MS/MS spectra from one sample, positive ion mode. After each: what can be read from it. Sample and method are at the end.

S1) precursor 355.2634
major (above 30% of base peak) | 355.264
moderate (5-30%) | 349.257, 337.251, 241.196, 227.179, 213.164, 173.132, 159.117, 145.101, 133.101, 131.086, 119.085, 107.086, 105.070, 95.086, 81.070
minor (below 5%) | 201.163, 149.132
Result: The ion is C24H35O2+. Likely class: Steroids and steroid derivatives. Retention time: 338 s.
Peak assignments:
  81.070 = C6H9+
  95.086 = C7H11+
  105.070 = C8H9+
  107.086 = C8H11+
  119.085 = C9H11+
  131.086 = C10H11+
  133.101 = C10H13+
  145.101 = C11H13+
  149.132 = C11H17+
  159.117 = C12H15+
  173.132 = C13H17+
  213.164 = C16H21+
  227.179 = C17H23+
  337.251 = C24H33O+ (loss of H2O)
  355.264 = C24H35O2+ precursor

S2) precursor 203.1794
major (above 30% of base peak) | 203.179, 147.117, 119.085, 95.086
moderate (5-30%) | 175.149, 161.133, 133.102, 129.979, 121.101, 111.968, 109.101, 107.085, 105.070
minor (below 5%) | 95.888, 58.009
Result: The ion is C15H23+. Retention time: 338 s.
Peak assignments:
  95.086 = C7H11+
  105.070 = C8H9+ (loss of C7H14)
  107.085 = C8H11+ (loss of C7H12)
  109.101 = C8H13+ (loss of C7H10)
  119.085 = C9H11+ (loss of C6H12)
  121.101 = C9H13+ (loss of C6H10)
  133.102 = C10H13+ (loss of C5H10)
  147.117 = C11H15+ (loss of C4H8)
  161.133 = C12H17+ (loss of C3H6)
  175.149 = C13H19+ (loss of C2H4)
  203.179 = C15H23+ precursor

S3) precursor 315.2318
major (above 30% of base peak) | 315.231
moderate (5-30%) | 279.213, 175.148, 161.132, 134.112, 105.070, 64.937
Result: The ion is C21H31O2+. Retention time: 342 s.
Peak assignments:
  105.070 = C8H9+
  161.132 = C12H17+
  175.148 = C13H19+
  315.231 = C21H31O2+ precursor
Candidates, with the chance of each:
  CC(=O)OC1=CCC2C3CCC4C=CCCC4(C)C3CCC12C as [M+H]+ 0.22
  Alfaxalone, CC(=O)C1CCC2C3CCC4CC(O)CCC4(C)C3C(=O)CC12C as [M+H-H2O]+ 0.12
  CC12CCC3C(CC=C4CCCCC43C)C1CC(=CC(=O)O)C2 as [M+H]+ 0.09
  CC12CCCCC1=CCC1C2CCC2(C)C(=CC(=O)O)CCC12 as [M+H]+ 0.09
  other 0.48

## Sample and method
Species: Rattus
Mass spectrometer: Q Exactive
Preparation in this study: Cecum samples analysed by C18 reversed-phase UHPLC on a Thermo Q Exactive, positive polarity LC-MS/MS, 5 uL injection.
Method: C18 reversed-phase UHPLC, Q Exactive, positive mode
Material: cecum
Data set: SEED - Rat Cecum
Accession: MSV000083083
